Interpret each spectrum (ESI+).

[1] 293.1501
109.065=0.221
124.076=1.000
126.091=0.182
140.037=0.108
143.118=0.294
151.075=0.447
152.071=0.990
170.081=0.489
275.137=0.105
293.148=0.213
Ion formula C15H21N2O4+; adduct and structure open. Retention time: 3.5 min.
Annotated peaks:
  109.065 = C7H9O+ (C8H12N2O3 lost)
  124.076 = C7H10NO+ (C8H11NO3 lost)
  126.091 = C7H12NO+ (C8H9NO3 lost)
  143.118 = C7H15N2O+ (C8H6O3 lost)
  151.075 = C9H11O2+ (C6H10N2O2 lost)
  152.071 = C8H10NO2+ (C7H11NO2 lost)
  170.081 = C8H12NO3+ (C7H9NO lost)
  293.148 = C15H21N2O4+ (precursor)

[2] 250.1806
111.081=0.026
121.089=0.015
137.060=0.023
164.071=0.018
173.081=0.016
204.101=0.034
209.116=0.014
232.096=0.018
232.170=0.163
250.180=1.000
Ion formula C15H24NO2+; adduct and structure open. Retention time: 3.6 min.
Annotated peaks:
  111.081 = C7H11O+ (C8H13NO lost)
  137.060 = C8H9O2+ (C7H15N lost)
  164.071 = C9H10NO2+ (C6H14 lost)
  232.170 = C15H22NO+ (H2O lost)
  250.180 = C15H24NO2+ (precursor)

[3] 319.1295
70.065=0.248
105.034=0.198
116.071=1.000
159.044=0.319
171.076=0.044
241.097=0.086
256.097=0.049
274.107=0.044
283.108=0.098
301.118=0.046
C16H19N2O5+; most likely C16H18N2O5 as [M+H]+. No structure assigned. Retention time: 3.8 min.
Candidates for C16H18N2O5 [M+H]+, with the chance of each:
  O=CNC(CC(=O)c1ccccc1)C(=O)N1CCCC1C(=O)O (in silico): 0.19
  other: 0.81
Annotated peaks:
  70.065 = C4H8N+
  105.034 = C7H5O+
  116.071 = C5H10NO2+
  159.044 = C10H7O2+ (C6H12N2O3 lost)
  171.076 = C7H11N2O3+ (C9H8O2 lost)
  241.097 = C14H13N2O2+ (C2H6O3 lost)
  256.097 = C15H14NO3+ (CH5NO2 lost)
  274.107 = C15H16NO4+ (CH3NO lost)
  283.108 = C16H15N2O3+ (2 H2O lost)
  301.118 = C16H17N2O4+ (H2O lost)

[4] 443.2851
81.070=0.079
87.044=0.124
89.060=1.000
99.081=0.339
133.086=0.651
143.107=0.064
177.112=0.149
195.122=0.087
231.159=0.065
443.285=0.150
Ion formula C20H43O10+; adduct and structure open. Retention time: 3.8 min.
Annotated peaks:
  81.070 = C6H9+
  87.044 = C4H7O2+
  89.060 = C4H9O2+
  99.081 = C6H11O+
  133.086 = C6H13O3+
  143.107 = C8H15O2+
  177.112 = C8H17O4+
  195.122 = C8H19O5+
  231.159 = C12H23O4+
  443.285 = C20H43O10+ (precursor)

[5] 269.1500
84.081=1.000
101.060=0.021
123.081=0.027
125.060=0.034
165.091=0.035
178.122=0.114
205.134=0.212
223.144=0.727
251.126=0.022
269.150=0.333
C13H21N2O4+; most likely C13H20N2O4 as [M+H]+. No structure assigned. Retention time: 3.5 min.
Candidates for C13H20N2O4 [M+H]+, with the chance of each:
  C#CC1CCOC1C(=O)NCCCCC(N)C(=O)O: 0.10
  other: 0.90
Annotated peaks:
  84.081 = C5H10N+ (C8H11NO4 lost)
  178.122 = C11H16NO+ (C2H5NO3 lost)
  205.134 = C12H17N2O+ (CH2O2 + H2O lost)
  223.144 = C12H19N2O2+ (CH2O2 lost)
  269.150 = C13H21N2O4+ (precursor)

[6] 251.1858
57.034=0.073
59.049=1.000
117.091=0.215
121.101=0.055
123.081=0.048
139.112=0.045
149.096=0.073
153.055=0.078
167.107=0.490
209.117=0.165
C12H27O5+; most likely C12H26O5 as [M+H]+. No structure assigned. Retention time: 3.8 min.
Candidates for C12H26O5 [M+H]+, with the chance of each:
  Tetrapropylene glycol, CC(O)COC(C)COC(C)COC(C)CO: 0.48
  CC(O)COCC(C)OC(C)COCC(C)O: 0.07
  3-[3-[3-(3-hydroxypropoxy)propoxy]propoxy]propan-1-ol, OCCCOCCCOCCCOCCCO: 0.07
  1-[2-[2-(2-hydroxypropoxy)propoxy]propoxy]propan-2-ol, CC(O)COCC(C)OCC(C)OCC(C)O: 0.03
  other: 0.35
Annotated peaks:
  57.034 = C3H5O+ (C9H22O4 lost)
  59.049 = C3H7O+ (C9H20O4 lost)
  117.091 = C6H13O2+ (C6H14O3 lost)
  121.101 = C9H13+ (C3H14O5 lost)
  123.081 = C8H11O+ (C4H16O4 lost)
  139.112 = C9H15O+ (C3H12O4 lost)
  149.096 = C10H13O+ (C2H14O4 lost)
  167.107 = C10H15O2+ (C2H12O3 lost)

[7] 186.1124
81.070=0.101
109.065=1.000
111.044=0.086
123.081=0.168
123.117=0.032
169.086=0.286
C9H16NO3+; most likely C9H12O3 as [M+NH4]+. No structure assigned. Retention time: 3.9 min.
Candidates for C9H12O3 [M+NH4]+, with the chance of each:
  3-methyl-2-(3-oxobutyl)-2H-furan-5-one, CC(=O)CCC1OC(=O)C=C1C: 0.08
  3,5-dimethyl-5-(2-oxopropyl)furan-2-one, CC(=O)CC1(C)C=C(C)C(=O)O1: 0.03
  other: 0.89
Annotated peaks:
  81.070 = C6H9+ (C3H7NO3 lost)
  109.065 = C7H9O+ (C2H7NO2 lost)
  111.044 = C6H7O2+ (C3H9NO lost)
  123.081 = C8H11O+ (CH5NO2 lost)
  169.086 = C9H13O3+ (NH3 lost)

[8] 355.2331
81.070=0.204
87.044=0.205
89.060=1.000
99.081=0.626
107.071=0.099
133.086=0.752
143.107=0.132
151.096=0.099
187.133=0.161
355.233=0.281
C16H35O8+; most likely C16H34O8 as [M+H]+. No structure assigned. Retention time: 3.6 min.
Candidates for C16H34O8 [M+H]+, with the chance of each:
  CCC(CO)(COCCOCCO)COCCOCCOCCO (in silico): 0.15
  other: 0.85
Annotated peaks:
  81.070 = C6H9+
  87.044 = C4H7O2+
  89.060 = C4H9O2+
  99.081 = C6H11O+
  107.071 = C4H11O3+
  133.086 = C6H13O3+
  143.107 = C8H15O2+
  151.096 = C6H15O4+
  187.133 = C10H19O3+ (C6H16O5 lost)
  355.233 = C16H35O8+ (precursor)

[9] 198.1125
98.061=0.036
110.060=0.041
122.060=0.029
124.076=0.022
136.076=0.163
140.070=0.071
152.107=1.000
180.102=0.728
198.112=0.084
C10H16NO3+; most likely C10H15NO3 as [M+H]+. No structure assigned. Retention time: 3.4 min.
Annotated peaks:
  110.060 = C6H8NO+ (C4H8O2 lost)
  136.076 = C8H10NO+ (C2H6O2 lost)
  140.070 = C7H10NO2+ (C3H6O lost)
  152.107 = C9H14NO+ (CH2O2 lost)
  180.102 = C10H14NO2+ (H2O lost)
  198.112 = C10H16NO3+ (precursor)

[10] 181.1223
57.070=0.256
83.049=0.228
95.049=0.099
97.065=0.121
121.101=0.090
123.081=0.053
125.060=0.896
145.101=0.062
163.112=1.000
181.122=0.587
C11H17O2+; most likely C11H16O2 as [M+H]+. No structure assigned. Retention time: 3.6 min.
Candidates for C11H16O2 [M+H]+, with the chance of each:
  3-methyl-1-(7-oxabicyclo[2.2.1]heptan-2-yl)but-2-en-1-one, CC(C)=CC(=O)C1CC2CCC1O2: 0.06
  2,2-dimethyl-5,6,7,8-tetrahydro-3H-chromen-4-one, CC1(C)CC(=O)C2=C(CCCC2)O1: 0.06
  CC(C)=CC(=O)CC1CCCC1=O (in silico): 0.03
  other: 0.85
Annotated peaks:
  57.070 = C4H9+ (C7H8O2 lost)
  83.049 = C5H7O+ (C6H10O lost)
  95.049 = C6H7O+ (C5H10O lost)
  97.065 = C6H9O+ (C5H8O lost)
  121.101 = C9H13+ (C2H4O2 lost)
  123.081 = C8H11O+ (C3H6O lost)
  125.060 = C7H9O2+ (C4H8 lost)
  145.101 = C11H13+ (2 H2O lost)
  163.112 = C11H15O+ (H2O lost)
  181.122 = C11H17O2+ (precursor)

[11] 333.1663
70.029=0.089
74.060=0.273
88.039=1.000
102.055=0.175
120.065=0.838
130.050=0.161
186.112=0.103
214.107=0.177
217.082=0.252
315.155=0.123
C14H25N2O7+; most likely C14H24N2O7 as [M+H]+. No structure assigned. Likely class: Carboxylic acids and derivatives. Retention time: 3.7 min.
Candidates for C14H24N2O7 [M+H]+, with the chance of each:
  CCCCCC(=O)NC(CC(=O)O)C(=O)NC(C(=O)O)C(C)O (in silico): 0.19
  other: 0.81
Annotated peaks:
  70.029 = C3H4NO+
  74.060 = C3H8NO+
  88.039 = C3H6NO2+
  102.055 = C4H8NO2+
  120.065 = C4H10NO3+
  130.050 = C5H8NO3+
  186.112 = C9H16NO3+ (C5H9NO4 lost)
  214.107 = C10H16NO4+ (C4H9NO3 lost)
  217.082 = C8H13N2O5+ (C6H12O2 lost)
  315.155 = C14H23N2O6+ (H2O lost)

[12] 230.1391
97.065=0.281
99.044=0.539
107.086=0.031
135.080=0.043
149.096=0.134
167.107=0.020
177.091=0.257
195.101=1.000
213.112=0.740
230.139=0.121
Ion formula C11H20NO4+; adduct and structure open. Retention time: 3.7 min.
Annotated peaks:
  97.065 = C6H9O+ (C5H11NO3 lost)
  99.044 = C5H7O2+ (C6H13NO2 lost)
  135.080 = C9H11O+ (C2H9NO3 lost)
  149.096 = C10H13O+ (CH7NO3 lost)
  177.091 = C11H13O2+ (2 H2O + NH3 lost)
  195.101 = C11H15O3+ (H2O + NH3 lost)
  213.112 = C11H17O4+ (NH3 lost)
  230.139 = C11H20NO4+ (precursor)

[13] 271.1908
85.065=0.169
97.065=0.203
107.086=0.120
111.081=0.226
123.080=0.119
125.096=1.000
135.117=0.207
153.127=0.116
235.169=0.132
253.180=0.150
Ion formula C15H27O4+; adduct and structure open. Retention time: 3.6 min.
Annotated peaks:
  85.065 = C5H9O+ (C10H18O3 lost)
  97.065 = C6H9O+ (C9H18O3 lost)
  107.086 = C8H11+ (C7H16O4 lost)
  111.081 = C7H11O+ (C8H16O3 lost)
  123.080 = C8H11O+ (C7H16O3 lost)
  125.096 = C8H13O+ (C7H14O3 lost)
  135.117 = C10H15+ (C5H12O4 lost)
  153.127 = C10H17O+ (C5H10O3 lost)
  235.169 = C15H23O2+ (2 H2O lost)
  253.180 = C15H25O3+ (H2O lost)

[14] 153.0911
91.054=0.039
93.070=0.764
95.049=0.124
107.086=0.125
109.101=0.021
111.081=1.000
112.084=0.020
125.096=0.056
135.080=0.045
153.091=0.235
Ion formula C9H13O2+; adduct and structure open. Retention time: 3.9 min.
Annotated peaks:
  93.070 = C7H9+ (C2H4O2 lost)
  95.049 = C6H7O+ (C3H6O lost)
  107.086 = C8H11+ (CH2O2 lost)
  111.081 = C7H11O+ (C2H2O lost)
  125.096 = C8H13O+ (CO lost)
  135.080 = C9H11O+ (H2O lost)
  153.091 = C9H13O2+ (precursor)

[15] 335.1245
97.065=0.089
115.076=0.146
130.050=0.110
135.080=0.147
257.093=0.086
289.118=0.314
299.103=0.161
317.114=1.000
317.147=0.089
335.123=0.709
C16H19N2O6+; most likely C16H18N2O6 as [M+H]+. No structure assigned. Retention time: 3.3 min.
Annotated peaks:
  97.065 = C6H9O+
  115.076 = C6H11O2+
  130.050 = C5H8NO3+
  135.080 = C9H11O+
  257.093 = C14H13N2O3+ (C2H6O3 lost)
  289.118 = C15H17N2O4+ (CH2O2 lost)
  299.103 = C16H15N2O4+ (2 H2O lost)
  317.114 = C16H17N2O5+ (H2O lost)
  335.123 = C16H19N2O6+ (precursor)

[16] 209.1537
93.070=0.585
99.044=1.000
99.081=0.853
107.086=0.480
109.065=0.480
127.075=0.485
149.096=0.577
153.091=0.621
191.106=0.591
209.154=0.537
Precursor ion composition C13H21O2+; no structure assigned. Retention time: 3.5 min.
Annotated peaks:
  93.070 = C7H9+ (C6H12O2 lost)
  99.044 = C5H7O2+ (C8H14 lost)
  99.081 = C6H11O+ (C7H10O lost)
  107.086 = C8H11+ (C5H10O2 lost)
  109.065 = C7H9O+ (C6H12O lost)
  127.075 = C7H11O2+ (C6H10 lost)
  149.096 = C10H13O+ (C3H8O lost)
  153.091 = C9H13O2+ (C4H8 lost)
  209.154 = C13H21O2+ (precursor)

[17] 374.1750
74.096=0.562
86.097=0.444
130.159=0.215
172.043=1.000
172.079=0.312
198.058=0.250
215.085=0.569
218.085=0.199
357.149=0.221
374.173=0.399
Ion formula C16H28N3O5S+; adduct and structure open. Retention time: 3.3 min.
Annotated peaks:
  74.096 = C4H12N+
  86.097 = C5H12N+
  130.159 = C8H20N+
  172.043 = C7H10NO2S+
  172.079 = C8H14NOS+
  198.058 = C9H12NO2S+ (C7H16N2O3 lost)
  215.085 = C9H15N2O2S+ (C7H13NO3 lost)
  218.085 = C9H16NO3S+ (C7H12N2O2 lost)
  357.149 = C16H25N2O5S+ (NH3 lost)
  374.173 = C16H28N3O5S+ (precursor)

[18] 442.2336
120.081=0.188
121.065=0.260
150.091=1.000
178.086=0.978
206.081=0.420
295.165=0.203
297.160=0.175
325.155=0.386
C24H32N3O5+; most likely C24H31N3O5 as [M+H]+. No structure assigned. Retention time: 3.7 min.
Annotated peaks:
  120.081 = C8H10N+
  121.065 = C8H9O+
  150.091 = C9H12NO+
  178.086 = C10H12NO2+
  206.081 = C11H12NO3+
  295.165 = C15H23N2O4+ (C9H9NO lost)
  297.160 = C18H21N2O2+ (C6H11NO3 lost)
  325.155 = C19H21N2O3+ (C5H11NO2 lost)

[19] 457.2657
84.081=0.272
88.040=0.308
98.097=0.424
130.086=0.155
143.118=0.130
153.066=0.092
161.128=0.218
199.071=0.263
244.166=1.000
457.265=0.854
C21H37N4O7+; most likely C21H36N4O7 as [M+H]+. No structure assigned. Retention time: 3.3 min.
Annotated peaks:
  84.081 = C5H10N+
  88.040 = C3H6NO2+
  98.097 = C6H12N+
  130.086 = C6H12NO2+
  143.118 = C7H15N2O+
  153.066 = C7H9N2O2+
  161.128 = C7H17N2O2+
  199.071 = C8H11N2O4+
  244.166 = C11H22N3O3+
  457.265 = C21H37N4O7+ (precursor)

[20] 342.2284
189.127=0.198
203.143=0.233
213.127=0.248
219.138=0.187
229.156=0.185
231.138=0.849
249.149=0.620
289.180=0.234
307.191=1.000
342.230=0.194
C18H32NO5+; most likely C18H28O5 as [M+NH4]+. No structure assigned. Retention time: 3.3 min.
Annotated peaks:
  213.127 = C15H17O+ (C3H15NO4 lost)
  231.138 = C15H19O2+ (C3H13NO3 lost)
  249.149 = C15H21O3+ (C3H11NO2 lost)
  289.180 = C18H25O3+ (2 H2O + NH3 lost)
  307.191 = C18H27O4+ (H2O + NH3 lost)
  342.230 = C18H32NO5+ (precursor)

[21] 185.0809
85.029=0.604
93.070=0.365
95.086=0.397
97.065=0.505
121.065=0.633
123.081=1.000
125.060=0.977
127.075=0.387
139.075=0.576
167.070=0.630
Ion formula C9H13O4+; adduct and structure open. Retention time: 3.4 min.
Annotated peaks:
  85.029 = C4H5O2+ (C5H8O2 lost)
  93.070 = C7H9+ (C2H4O4 lost)
  95.086 = C7H11+ (C2H2O4 lost)
  97.065 = C6H9O+ (C3H4O3 lost)
  121.065 = C8H9O+ (CH2O2 + H2O lost)
  123.081 = C8H11O+ (CH2O3 lost)
  125.060 = C7H9O2+ (C2H4O2 lost)
  127.075 = C7H11O2+ (C2H2O2 lost)
  139.075 = C8H11O2+ (CH2O2 lost)
  167.070 = C9H11O3+ (H2O lost)

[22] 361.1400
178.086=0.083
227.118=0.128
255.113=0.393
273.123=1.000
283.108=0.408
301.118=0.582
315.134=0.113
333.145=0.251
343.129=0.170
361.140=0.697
C18H21N2O6+; most likely C18H20N2O6 as [M+H]+. No structure assigned. Retention time: 3.5 min.
Candidates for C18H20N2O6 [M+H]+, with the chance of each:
  CC1=C(CCC(=O)O)C(=Cc2[nH]c(C=O)c(C)c2CCC(=O)O)NC1=O (in silico): 0.09
  Cc1c(-c2[nH]c(C=O)c(CCC(=O)O)c2C)[nH]c(C=O)c1CCC(=O)O (in silico): 0.03
  Cc1c(C=O)[nH]c(-c2[nH]c(C=O)c(C)c2CCC(=O)O)c1CCC(=O)O (in silico): 0.03
  other: 0.85
Annotated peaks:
  178.086 = C10H12NO2+ (C8H9NO4 lost)
  227.118 = C14H15N2O+ (C4H6O5 lost)
  255.113 = C15H15N2O2+ (C3H6O4 lost)
  273.123 = C15H17N2O3+ (C3H4O3 lost)
  283.108 = C16H15N2O3+ (C2H6O3 lost)
  301.118 = C16H17N2O4+ (C2H4O2 lost)
  315.134 = C17H19N2O4+ (CH2O2 lost)
  333.145 = C17H21N2O5+ (CO lost)
  343.129 = C18H19N2O5+ (H2O lost)
  361.140 = C18H21N2O6+ (precursor)

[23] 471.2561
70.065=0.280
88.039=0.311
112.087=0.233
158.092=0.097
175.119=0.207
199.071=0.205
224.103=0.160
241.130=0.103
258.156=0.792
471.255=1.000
Ion formula C20H35N6O7+; adduct and structure open. This ion alone may not settle the call. Retention time: 3.3 min.
Annotated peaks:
  70.065 = C4H8N+
  88.039 = C3H6NO2+
  112.087 = C5H10N3+
  158.092 = C6H12N3O2+
  175.119 = C6H15N4O2+
  199.071 = C8H11N2O4+
  224.103 = C10H14N3O3+
  258.156 = C10H20N5O3+
  471.255 = C20H35N6O7+ (precursor)

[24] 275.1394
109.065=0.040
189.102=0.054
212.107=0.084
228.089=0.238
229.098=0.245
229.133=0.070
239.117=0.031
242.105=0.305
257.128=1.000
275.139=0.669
C15H19N2O3+; most likely C15H18N2O3 as [M+H]+. No structure assigned. Retention time: 3.8 min.
Annotated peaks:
  109.065 = C7H9O+ (C8H10N2O2 lost)
  189.102 = C11H13N2O+ (C4H6O2 lost)
  212.107 = C14H14NO+ (CH5NO2 lost)
  228.089 = C13H12N2O2+•
  229.098 = C13H13N2O2+ (C2H6O lost)
  229.133 = C14H17N2O+ (CH2O2 lost)
  242.105 = C14H14N2O2+•
  257.128 = C15H17N2O2+ (H2O lost)
  275.139 = C15H19N2O3+ (precursor)

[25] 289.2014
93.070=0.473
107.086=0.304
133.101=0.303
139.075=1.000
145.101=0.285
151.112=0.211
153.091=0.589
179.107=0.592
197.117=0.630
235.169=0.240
Ion formula C15H29O5+; adduct and structure open. Retention time: 3.8 min.
Annotated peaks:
  93.070 = C7H9+ (C8H20O5 lost)
  107.086 = C8H11+ (C7H18O5 lost)
  133.101 = C10H13+ (C5H16O5 lost)
  139.075 = C8H11O2+ (C7H18O3 lost)
  145.101 = C11H13+ (C4H16O5 lost)
  151.112 = C10H15O+ (C5H14O4 lost)
  153.091 = C9H13O2+ (C6H16O3 lost)
  235.169 = C15H23O2+ (3 H2O lost)

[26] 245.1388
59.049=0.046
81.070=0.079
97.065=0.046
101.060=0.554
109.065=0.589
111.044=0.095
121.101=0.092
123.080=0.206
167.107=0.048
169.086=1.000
Ion formula C12H21O5+; adduct and structure open. Retention time: 3.5 min.
Annotated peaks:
  59.049 = C3H7O+ (C9H14O4 lost)
  81.070 = C6H9+ (C6H12O5 lost)
  97.065 = C6H9O+ (C6H12O4 lost)
  101.060 = C5H9O2+ (C7H12O3 lost)
  109.065 = C7H9O+ (C5H12O4 lost)
  111.044 = C6H7O2+ (C6H14O3 lost)
  121.101 = C9H13+ (C3H8O5 lost)
  123.080 = C8H11O+ (C4H10O4 lost)
  167.107 = C10H15O2+ (C2H6O3 lost)
  169.086 = C9H13O3+ (C3H8O2 lost)

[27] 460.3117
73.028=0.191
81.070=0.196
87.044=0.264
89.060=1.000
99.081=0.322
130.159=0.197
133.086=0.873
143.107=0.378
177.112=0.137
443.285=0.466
C20H46NO10+; most likely C20H42O10 as [M+NH4]+. No structure assigned. Retention time: 3.9 min.
Annotated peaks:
  73.028 = C3H5O2+
  81.070 = C6H9+
  87.044 = C4H7O2+
  89.060 = C4H9O2+
  99.081 = C6H11O+
  133.086 = C6H13O3+
  143.107 = C8H15O2+
  177.112 = C8H17O4+
  443.285 = C20H43O10+ (NH3 lost)

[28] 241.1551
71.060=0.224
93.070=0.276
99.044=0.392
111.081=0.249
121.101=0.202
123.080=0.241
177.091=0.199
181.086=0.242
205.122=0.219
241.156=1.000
No annotation. Retention time: 3.4 min.

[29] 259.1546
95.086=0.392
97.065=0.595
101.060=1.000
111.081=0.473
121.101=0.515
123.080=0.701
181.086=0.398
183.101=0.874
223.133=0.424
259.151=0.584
Not annotated. Retention time: 3.4 min.

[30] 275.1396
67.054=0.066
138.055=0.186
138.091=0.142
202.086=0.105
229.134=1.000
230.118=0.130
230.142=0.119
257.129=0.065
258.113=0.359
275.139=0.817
Ion formula C15H19N2O3+; adduct and structure open. Retention time: 3.3 min.
Annotated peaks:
  67.054 = C5H7+
  138.055 = C7H8NO2+ (C8H11NO lost)
  138.091 = C8H12NO+ (C7H7NO2 lost)
  202.086 = C12H12NO2+ (C3H7NO lost)
  229.134 = C14H17N2O+ (CH2O2 lost)
  230.118 = C14H16NO2+ (CH3NO lost)
  230.142 = C14H18N2O+•
  257.129 = C15H17N2O2+ (H2O lost)
  258.113 = C15H16NO3+ (NH3 lost)
  275.139 = C15H19N2O3+ (precursor)

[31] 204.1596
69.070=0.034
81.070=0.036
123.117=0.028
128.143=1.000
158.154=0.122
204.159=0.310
Ion formula C10H22NO3+; adduct and structure open. Retention time: 3.8 min.
Annotated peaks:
  128.143 = C8H18N+ (C2H4O3 lost)
  158.154 = C9H20NO+ (CH2O2 lost)
  204.159 = C10H22NO3+ (precursor)

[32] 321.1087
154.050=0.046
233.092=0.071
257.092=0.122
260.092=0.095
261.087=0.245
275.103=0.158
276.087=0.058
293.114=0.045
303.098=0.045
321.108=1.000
Ion formula C15H17N2O6+; adduct and structure open. Retention time: 3.5 min.
Annotated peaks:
  154.050 = C7H8NO3+ (C8H9NO3 lost)
  233.092 = C12H13N2O3+ (C3H4O3 lost)
  257.092 = C14H13N2O3+ (CH2O2 + H2O lost)
  260.092 = C14H14NO4+ (CH3NO2 lost)
  261.087 = C13H13N2O4+ (C2H4O2 lost)
  275.103 = C14H15N2O4+ (CH2O2 lost)
  276.087 = C14H14NO5+ (CH3NO lost)
  293.114 = C14H17N2O5+ (CO lost)
  303.098 = C15H15N2O5+ (H2O lost)
  321.108 = C15H17N2O6+ (precursor)

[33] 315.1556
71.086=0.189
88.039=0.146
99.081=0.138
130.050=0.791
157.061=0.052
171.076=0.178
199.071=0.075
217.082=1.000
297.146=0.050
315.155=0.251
Ion formula C14H23N2O6+; adduct and structure open. Retention time: 3.7 min.
Annotated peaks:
  71.086 = C5H11+
  88.039 = C3H6NO2+
  99.081 = C6H11O+
  130.050 = C5H8NO3+ (C9H15NO3 lost)
  157.061 = C6H9N2O3+ (C8H14O3 lost)
  171.076 = C7H11N2O3+ (C7H12O3 lost)
  199.071 = C8H11N2O4+ (C6H12O2 lost)
  217.082 = C8H13N2O5+ (C6H10O lost)
  297.146 = C14H21N2O5+ (H2O lost)
  315.155 = C14H23N2O6+ (precursor)

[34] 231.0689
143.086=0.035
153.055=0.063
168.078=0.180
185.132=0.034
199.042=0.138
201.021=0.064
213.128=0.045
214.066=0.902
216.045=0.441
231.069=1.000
Level 3: related to the [M+H]+ ion of Tolmesoxide, COc1cc(C)c([S+](C)[O-])cc1OC, with +O (+15.9949 Da). 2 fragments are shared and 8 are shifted. Ion C10H15O4S+, neutral C10H14O4S. The formula is firmer than the structure. Retention time: 3.9 min.
Annotated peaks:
  153.055 = C8H9O3+ (C2H6OS lost)
  168.078 = C9H12O3+•
  199.042 = C9H11O3S+ (CH4O lost)
  201.021 = C8H9O4S+ (C2H6 lost)
  214.066 = C10H14O3S+•
  216.045 = C9H12O4S+•
  231.069 = C10H15O4S+ (precursor)

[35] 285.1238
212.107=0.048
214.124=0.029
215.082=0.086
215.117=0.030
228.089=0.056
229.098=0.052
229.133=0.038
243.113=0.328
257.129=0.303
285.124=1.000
Ion formula C16H17N2O3+; adduct and structure open. Retention time: 3.9 min.
Annotated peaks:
  212.107 = C14H14NO+ (C2H3NO2 lost)
  215.082 = C12H11N2O2+ (C4H6O lost)
  228.089 = C13H12N2O2+•
  229.098 = C13H13N2O2+ (C3H4O lost)
  229.133 = C14H17N2O+ (C2O2 lost)
  243.113 = C14H15N2O2+ (C2H2O lost)
  257.129 = C15H17N2O2+ (CO lost)
  285.124 = C16H17N2O3+ (precursor)

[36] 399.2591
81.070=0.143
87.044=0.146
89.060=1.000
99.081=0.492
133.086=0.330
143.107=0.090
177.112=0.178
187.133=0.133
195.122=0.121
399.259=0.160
C18H39O9+; most likely C18H38O9 as [M+H]+. No structure assigned. Retention time: 3.7 min.
Candidates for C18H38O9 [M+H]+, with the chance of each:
  CCC(CO)(COCCOCCOCCO)COCCOCCOCCO (in silico): 0.08
  CCC(COCCOCCO)(COCCOCCO)COCCOCCO: 0.05
  other: 0.87
Annotated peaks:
  81.070 = C6H9+
  87.044 = C4H7O2+
  89.060 = C4H9O2+
  99.081 = C6H11O+
  133.086 = C6H13O3+
  143.107 = C8H15O2+
  177.112 = C8H17O4+
  187.133 = C10H19O3+
  195.122 = C8H19O5+
  399.259 = C18H39O9+ (precursor)

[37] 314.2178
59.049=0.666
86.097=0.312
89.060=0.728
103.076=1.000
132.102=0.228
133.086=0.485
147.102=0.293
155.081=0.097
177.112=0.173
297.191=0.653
Ion formula C13H32NO7+; adduct and structure open. Retention time: 3.3 min.
Annotated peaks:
  59.049 = C3H7O+
  89.060 = C4H9O2+
  103.076 = C5H11O2+
  133.086 = C6H13O3+ (C7H19NO4 lost)
  147.102 = C7H15O3+ (C6H17NO4 lost)
  297.191 = C13H29O7+ (NH3 lost)

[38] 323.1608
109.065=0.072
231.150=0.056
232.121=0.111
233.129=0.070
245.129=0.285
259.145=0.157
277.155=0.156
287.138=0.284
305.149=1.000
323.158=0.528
Not annotated. Retention time: 3.7 min.

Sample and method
Organism listed for the study: Cyanobacteria
MS platform: Q Exactive
Preparation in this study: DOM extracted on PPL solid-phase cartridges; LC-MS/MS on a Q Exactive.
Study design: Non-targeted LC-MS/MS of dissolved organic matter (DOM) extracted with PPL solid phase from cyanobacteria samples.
Extract: PPL solid phase extraction
Material: dissolved organic matter PPL extract
Study: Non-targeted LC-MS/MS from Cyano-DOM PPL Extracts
